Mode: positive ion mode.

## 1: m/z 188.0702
94.0285 / 4.6 <C5H4NO+ (loss of C6H6O)>
95.0489 / 100.0 <C6H7O+ (loss of C5H3NO)>
115.0539 / 6.3 <C9H7+ (loss of C2H3NO2)>
117.0569 / 5.9
118.0647 / 6.7 <C8H8N+ (loss of C3H2O2)>
132.0803 / 7.9 <C9H10N+ (loss of C2O2)>
142.0647 / 6.2 <C10H8N+ (loss of CH2O2)>
146.0596 / 30.7 <C9H8NO+ (loss of C2H2O)>
160.0753 / 31.6 <C10H10NO+ (loss of CO)>
170.0595 / 18.0 <C11H8NO+ (loss of H2O)>
188.0700 / 15.3 <C11H10NO2+ (precursor)>
The ion is C11H10NO2+. Retention 2.5 min.

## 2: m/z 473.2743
86.0963 / 27.2 <C5H12N+>
116.0704 / 4.3 <C5H10NO2+>
120.0805 / 15.9 <C8H10N+>
130.0860 / 11.0 <C6H12NO2+>
183.1488 / 7.9 <C10H19N2O+>
201.1228 / 4.9 <C9H17N2O3+>
217.1332 / 28.4 <C13H17N2O+>
229.1215 / 5.9 <C15H17O2+>
229.1543 / 100.0 <C11H21N2O3+>
245.1281 / 10.0 <C14H17N2O2+>
473.2713 / 5.1 <C25H37N4O5+ (precursor)>
Likely formula C25H36N4O5 ([M+H]+, ion C25H37N4O5+). Retention 2.5 min.
Structure candidates for C25H36N4O5 [M+H]+, most likely first: CCC(C)C(NC(=O)C1CCCN1C(=O)C(Cc1ccccc1)NC(=O)C1CCCN1)C(=O)O (in silico) 19%; CC(C)CC(NC(=O)C1CCCN1C(=O)C(Cc1ccccc1)NC(=O)C1CCCN1)C(=O)O (in silico) 3%; none of these 78%

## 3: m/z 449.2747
86.0963 / 58.5 <C5H12N+>
120.0804 / 11.7 <C8H10N+>
157.1332 / 100.0 <C8H17N2O+>
166.0858 / 23.4 <C9H12NO2+>
185.1280 / 86.4 <C9H17N2O2+>
185.1630 / 6.4
239.1747 / 7.9 <C13H23N2O2+>
265.1537 / 36.0 <C14H21N2O3+ (loss of C9H16N2O2)>
284.1958 / 12.8 <C14H26N3O3+ (loss of C9H11NO2)>
378.1985 / 4.4
Likely formula C23H36N4O5 ([M+H]+, ion C23H37N4O5+). Class: Polypeptides. Retention 2.5 min.

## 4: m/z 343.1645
83.0490 / 4.4 <C5H7O+>
96.0441 / 98.7 <C5H6NO+>
120.0804 / 44.5 <C8H10N+>
146.0596 / 45.0 <C9H8NO+ (loss of C10H15NO3)>
166.0858 / 18.1 <C9H12NO2+ (loss of C10H11NO2)>
192.0648 / 8.8 <C10H10NO3+ (loss of C9H13NO)>
343.1645 / 100.0 <C19H23N2O4+ (precursor)>
Likely formula C19H22N2O4 ([M+H]+, ion C19H23N2O4+). Class: Carboxylic acids and derivatives. Retention 2.6 min.

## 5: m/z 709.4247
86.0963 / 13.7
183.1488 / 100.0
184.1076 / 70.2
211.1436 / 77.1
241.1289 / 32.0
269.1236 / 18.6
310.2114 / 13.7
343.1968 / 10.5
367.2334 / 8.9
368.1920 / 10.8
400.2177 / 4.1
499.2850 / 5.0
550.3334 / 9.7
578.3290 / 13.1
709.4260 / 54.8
No confident match or formula. Retention 2.6 min.

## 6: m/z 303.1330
81.0335 / 5.9 <C5H5O+>
86.0964 / 8.6 <C5H12N+>
95.0488 / 2.6 <C6H7O+>
110.0600 / 4.2 <C6H8NO+ (loss of C10H11NO3)>
130.0647 / 2.2 <C9H8N+ (loss of C7H11NO4)>
137.0598 / 3.6 <C8H9O2+ (loss of C8H10N2O2)>
144.1017 / 5.1 <C7H14NO2+ (loss of C9H5NO2)>
147.0913 / 6.9 <C9H11N2+ (loss of C7H8O4)>
175.0870 / 4.7 <C10H11N2O+ (loss of C6H8O3)>
186.0909 / 2.3 <C12H12NO+ (loss of C4H7NO3)>
186.1481 / 2.1
205.0493 / 13.5 <C11H9O4+ (loss of C5H10N2)>
224.1068 / 7.9 <C15H14NO+ (loss of CH5NO3)>
228.0891 / 2.0
229.0985 / 5.2
243.0657 / 3.0 <C14H11O4+ (loss of C2H8N2)>
243.1125 / 50.5 <C14H15N2O2+ (loss of C2H4O2)>
244.1200 / 23.9 <C14H16N2O2+•>
257.1284 / 20.8 <C15H17N2O2+ (loss of CH2O2)>
259.1448 / 2.3
267.1131 / 2.4 <C16H15N2O2+ (loss of 2 H2O)>
267.1485 / 2.1
285.1222 / 41.0 <C16H17N2O3+ (loss of H2O)>
285.1587 / 13.5
303.1332 / 100.0 <C16H19N2O4+ (precursor)>
Likely formula C16H18N2O4 ([M+H]+, ion C16H19N2O4+). Retention 2.6 min.
Structure candidates for C16H18N2O4 [M+H]+, most likely first: C=CC1=C(C)C(=CC2=C(C)C(CCC(=O)O)C(=O)N2)NC1=O 15%; C=CC1=C(C)C(=O)NC1=CC1=C(C)C(CCC(=O)O)C(=O)N1 13%; none of these 72%

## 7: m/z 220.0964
81.0334 / 4.4 <C5H5O+ (loss of C7H9NO2)>
82.0651 / 8.6 <C5H8N+ (loss of C7H6O3)>
95.0125 / 5.5 <C5H3O2+ (loss of C7H11NO)>
95.0490 / 4.0 <C6H7O+ (loss of C6H7NO2)>
107.0488 / 1.7 <C7H7O+ (loss of C5H7NO2)>
108.0440 / 3.2 <C6H6NO+ (loss of C6H8O2)>
109.0647 / 3.5 <C7H9O+ (loss of C5H5NO2)>
110.0599 / 24.1 <C6H8NO+ (loss of C6H6O2)>
110.0678 / 3.1
120.0803 / 1.5 <C8H10N+ (loss of C4H4O3)>
122.0596 / 1.6 <C7H8NO+ (loss of C5H6O2)>
128.0704 / 1.9 <C6H10NO2+ (loss of C6H4O)>
132.0804 / 2.0 <C9H10N+ (loss of C3H4O3)>
136.0390 / 1.5 <C7H6NO2+ (loss of C5H8O)>
138.0546 / 2.4 <C7H8NO2+ (loss of C5H6O)>
138.0908 / 1.7 <C8H12NO+ (loss of C4H2O2)>
146.0597 / 1.6 <C9H8NO+ (loss of C3H6O2)>
146.0958 / 2.4 <C10H12N+ (loss of C2H2O3)>
150.0910 / 4.2 <C9H12NO+ (loss of C3H2O2)>
153.0178 / 1.8
160.0748 / 6.2 <C10H10NO+ (loss of C2H4O2)>
161.0591 / 1.5 <C10H9O2+ (loss of C2H5NO)>
162.0911 / 3.0 <C10H12NO+ (loss of C2H2O2)>
164.0699 / 2.0 <C9H10NO2+ (loss of C3H4O)>
164.1062 / 3.4 <C10H14NO+ (loss of C2O2)>
174.0909 / 18.0 <C11H12NO+ (loss of CH2O2)>
178.0856 / 17.5 <C10H12NO2+ (loss of C2H2O)>
184.0755 / 1.6 <C12H10NO+ (loss of 2 H2O)>
192.1010 / 8.7 <C11H14NO2+ (loss of CO)>
192.1382 / 1.5
202.0486 / 6.1
202.0858 / 35.9 <C12H12NO2+ (loss of H2O)>
202.1231 / 2.5
220.0965 / 100.0 <C12H14NO3+ (precursor)>
The ion is C12H14NO3+. Retention 2.6 min.

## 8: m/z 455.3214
84.0807 / 15.3 <C5H10N+>
86.0963 / 41.0 <C5H12N+>
115.0865 / 7.3 <C5H11N2O+>
116.0704 / 6.8 <C5H10NO2+>
131.0490 / 4.1 <C9H7O+>
140.1431 / 100.0 <C9H18N+>
163.0385 / 5.1 <C9H7O3+>
183.1489 / 37.3 <C10H19N2O+>
199.1802 / 5.1 <C11H23N2O+>
211.1438 / 23.4 <C11H19N2O2+>
245.1853 / 4.5 <C12H25N2O3+>
253.2270 / 13.3 <C15H29N2O+>
281.2211 / 6.4 <C16H29N2O2+ (loss of C7H14N2O3)>
312.1764 / 8.3
324.2261 / 4.4 <C17H30N3O3+ (loss of C6H13NO2)>
342.2385 / 4.9 <C17H32N3O4+ (loss of C6H11NO)>
455.3233 / 24.2 <C23H43N4O5+ (precursor)>
Likely formula C23H42N4O5 ([M+H]+, ion C23H43N4O5+). Retention 2.6 min.

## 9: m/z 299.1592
86.0963 / 14.3 <C5H12N+>
116.0703 / 100.0 <C5H10NO2+ (loss of C9H13NO3)>
140.1430 / 19.0 <C9H18N+ (loss of C5H5NO5)>
156.1017 / 23.6 <C8H14NO2+ (loss of C6H9NO3)>
Likely formula C14H22N2O5 ([M+H]+, ion C14H23N2O5+). Class: Carboxylic acids and derivatives. Retention 2.6 min.
Structure candidates for C14H22N2O5 [M+H]+, most likely first: CCC(C)C(NC(=O)C1CO1)C(=O)N1CCCC1C(=O)O 13%; CC(C)CC(NC(=O)C1CO1)C(=O)N1CCCC1C(=O)O (in silico) 3%; none of these 84%

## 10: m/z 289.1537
81.0334 / 3.4 <C5H5O+>
86.0963 / 2.1 <C5H12N+>
91.0542 / 2.3 <C7H7+ (loss of C9H14N2O3)>
95.0490 / 2.0 <C6H7O+ (loss of C10H14N2O2)>
108.0440 / 2.0 <C6H6NO+ (loss of C10H15NO2)>
120.0806 / 14.6 <C8H10N+ (loss of C8H11NO3)>
121.0757 / 1.7 <C7H9N2+ (loss of C9H12O3)>
122.0961 / 2.5 <C8H12N+ (loss of C8H9NO3)>
135.0910 / 3.6 <C8H11N2+ (loss of C8H10O3)>
137.0596 / 3.6 <C8H9O2+ (loss of C8H12N2O)>
142.0492 / 2.5 <C6H8NO3+ (loss of C10H13N)>
147.0915 / 1.7 <C9H11N2+ (loss of C7H10O3)>
148.0751 / 3.7 <C9H10NO+ (loss of C7H11NO2)>
152.0942 / 3.2
153.1015 / 2.8 <C8H13N2O+ (loss of C8H8O2)>
161.1071 / 25.6 <C10H13N2+ (loss of C6H8O3)>
165.1021 / 6.2 <C9H13N2O+ (loss of C7H8O2)>
172.1117 / 3.5 <C12H14N+ (loss of C4H7NO3)>
179.1175 / 12.9 <C10H15N2O+ (loss of C6H6O2)>
217.1332 / 2.3 <C13H17N2O+ (loss of C3H4O2)>
219.1129 / 1.6 <C12H15N2O2+ (loss of C4H6O)>
225.0913 / 1.8 <C15H13O2+ (loss of CH8N2O)>
229.0971 / 2.8 <C13H13N2O2+ (loss of C3H8O)>
241.0963 / 2.3 <C14H13N2O2+ (loss of C2H8O)>
243.1022 / 3.0
243.1143 / 3.1
243.1488 / 4.6 <C15H19N2O+ (loss of CH2O2)>
245.1281 / 15.1 <C14H17N2O2+ (loss of C2H4O)>
256.1197 / 4.1 <C15H16N2O2+•>
261.1212 / 1.9
271.0981 / 5.6
271.1096 / 4.9
271.1430 / 39.2 <C16H19N2O2+ (loss of H2O)>
289.1541 / 100.0 <C16H21N2O3+ (precursor)>
Likely formula C16H20N2O3 ([M+H]+, ion C16H21N2O3+). Retention 2.7 min.

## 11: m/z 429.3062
86.0964 / 100.0 <C5H12N+>
157.1333 / 38.4 <C8H17N2O+>
185.1281 / 30.0 <C9H17N2O2+>
199.1801 / 4.5 <C11H23N2O+>
245.1854 / 22.0 <C12H25N2O3+ (loss of C9H16N2O2)>
298.2114 / 5.5 <C15H28N3O3+ (loss of C6H13NO2)>
Likely formula C21H40N4O5 ([M+H]+, ion C21H41N4O5+). Class: Polypeptides. Retention 2.7 min.

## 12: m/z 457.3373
81.0336 / 5.8 <C5H5O+>
86.0964 / 100.0 <C5H12N+>
116.0705 / 7.0 <C5H10NO2+>
120.0804 / 5.7 <C8H10N+>
163.0388 / 5.1 <C9H7O3+>
185.1645 / 35.0 <C10H21N2O+>
199.1799 / 9.0 <C11H23N2O+>
213.1595 / 34.8 <C11H21N2O2+>
245.1856 / 21.1 <C12H25N2O3+>
326.2435 / 4.6 <C17H32N3O3+ (loss of C6H13NO2)>
Likely formula C23H44N4O5 ([M+H]+, ion C23H45N4O5+). Retention 2.7 min.

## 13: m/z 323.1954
86.0963 / 39.2 <C5H12N+>
96.0442 / 80.5 <C5H6NO+>
97.0646 / 3.7 <C6H9O+>
130.0860 / 10.2 <C6H12NO2+ (loss of C11H15NO2)>
132.1016 / 19.7 <C6H14NO2+ (loss of C11H13NO2)>
140.1066 / 6.3 <C8H14NO+ (loss of C9H13NO3)>
182.1535 / 6.3 <C11H20NO+ (loss of C6H7NO3)>
277.1898 / 4.0 <C16H25N2O2+ (loss of CH2O2)>
323.1965 / 100.0 <C17H27N2O4+ (precursor)>
The ion is C17H27N2O4+. Retention 2.7 min.

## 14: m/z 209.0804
91.0540 / 10.3 <C7H7+ (loss of C4H6O4)>
93.0697 / 13.1 <C7H9+ (loss of C4H4O4)>
95.0489 / 62.7 <C6H7O+ (loss of C5H6O3)>
119.0489 / 9.2 <C8H7O+ (loss of C3H6O3)>
121.0645 / 35.9 <C8H9O+ (loss of C3H4O3)>
135.0800 / 7.4 <C9H11O+ (loss of C2H2O3)>
145.0644 / 4.7 <C10H9O+ (loss of CH2O2 + H2O)>
147.0437 / 8.1 <C9H7O2+ (loss of C2H6O2)>
149.0594 / 100.0 <C9H9O2+ (loss of C2H4O2)>
163.0750 / 38.2 <C10H11O2+ (loss of CH2O2)>
165.0543 / 55.5 <C9H9O3+ (loss of C2H4O)>
173.0594 / 4.7 <C11H9O2+ (loss of 2 H2O)>
191.0697 / 42.2 <C11H11O3+ (loss of H2O)>
209.0807 / 15.3 <C11H13O4+ (precursor)>
The ion is C11H13O4+. Retention 2.7 min.

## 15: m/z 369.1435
123.0438 / 27.8 <C7H7O2+>
130.0648 / 7.5 <C9H8N+>
132.0804 / 4.8 <C9H10N+>
146.0597 / 22.4 <C9H8NO+>
159.0914 / 43.9 <C10H11N2+>
188.0702 / 100.0 <C11H10NO2+ (loss of C9H11NO3)>
205.0968 / 20.2 <C11H13N2O2+ (loss of C9H8O3)>
323.1382 / 9.8 <C19H19N2O3+ (loss of CH2O2)>
Likely formula C20H20N2O5 ([M+H]+, ion C20H21N2O5+). Retention 2.7 min.
Structure candidates for C20H20N2O5 [M+H]+, most likely first: O=C(CCc1ccc(O)c(O)c1)NC(Cc1c[nH]c2ccccc12)C(=O)O (in silico) 20%; none of these 80%

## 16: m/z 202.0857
95.0490 / 100.0 <C6H7O+ (loss of C6H5NO)>
108.0441 / 5.4 <C6H6NO+ (loss of C6H6O)>
132.0805 / 5.6 <C9H10N+ (loss of C3H2O2)>
159.0676 / 11.8 <C10H9NO+•>
160.0754 / 86.7 <C10H10NO+ (loss of C2H2O)>
174.0910 / 24.4 <C11H12NO+ (loss of CO)>
184.0753 / 6.6 <C12H10NO+ (loss of H2O)>
184.1329 / 4.7
202.0857 / 52.5 <C12H12NO2+ (precursor)>
The ion is C12H12NO2+. Retention 2.8 min.

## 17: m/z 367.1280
135.0438 / 7.8 <C8H7O2+ from *C=Cc1ccc(O)c(O)c1>
145.0281 / 10.6 <C9H5O2+>
146.0597 / 4.7 <C9H8NO+>
163.0387 / 100.0 <C9H7O3+ caffeoyl acylium>
188.0703 / 23.9 <C11H10NO2+ from *C(Cc1c[nH]c2ccccc12)C(=O)O>
205.0970 / 6.0 <C11H13N2O2+ from *NC(Cc1c[nH]c2ccccc12)C(=O)O>
N-Caffeoyltryptophan, C20H18N2O5, [M+H]+, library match (level 2). SMILES O=C(C=Cc1ccc(O)c(O)c1)NC(Cc1c[nH]c2ccccc12)C(=O)O. Retention 2.8 min.

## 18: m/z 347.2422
79.0542 / 19.8 <C6H7+>
81.0334 / 13.8 <C5H5O+>
81.0698 / 40.3 <C6H9+>
83.0854 / 37.9 <C6H11+>
85.0647 / 32.7 <C5H9O+>
91.0540 / 19.5 <C7H7+>
93.0697 / 41.7 <C7H9+>
95.0489 / 23.9 <C6H7O+>
95.0853 / 23.2 <C7H11+>
97.0645 / 13.2 <C6H9O+>
97.1010 / 20.6 <C7H13+>
105.0697 / 18.2 <C8H9+>
107.0853 / 29.4 <C8H11+>
109.1009 / 22.6 <C8H13+>
111.0802 / 19.5 <C7H11O+>
119.0852 / 22.6 <C9H11+>
121.1009 / 49.6 <C9H13+>
125.0958 / 62.3 <C8H13O+>
129.0906 / 34.1 <C7H13O2+>
131.0852 / 19.0 <C10H11+>
133.1008 / 26.5 <C10H13+>
135.1164 / 11.5 <C10H15+>
139.1114 / 47.5 <C9H15O+>
145.1008 / 19.0 <C11H13+>
147.1164 / 20.0 <C11H15+>
149.0957 / 29.8 <C10H13O+ (loss of C8H22O5)>
155.1063 / 12.8 <C9H15O2+ (loss of C9H20O4)>
159.1163 / 12.0 <C12H15+ (loss of C6H20O6)>
163.1113 / 11.7 <C11H15O+ (loss of C7H20O5)>
185.1168 / 29.2 <C10H17O3+ (loss of C8H18O3)>
203.1273 / 19.3 <C10H19O4+ (loss of C8H16O2)>
223.1324 / 17.1
257.1890 / 12.1 <C18H25O+ (loss of H10O5)>
275.1996 / 95.9 <C18H27O2+ (loss of H8O4)>
293.2100 / 100.0 <C18H29O3+ (loss of 3 H2O)>
311.2204 / 22.7 <C18H31O4+ (loss of 2 H2O)>
Likely formula C18H34O6 ([M+H]+, ion C18H35O6+). Retention 2.9 min.

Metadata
MS platform: Q Exactive
Run type: standard
Method: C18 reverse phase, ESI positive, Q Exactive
Extract: methanol-water (1:1)
Material: coffee stain extract
Dataset: phase2 1000 teeth
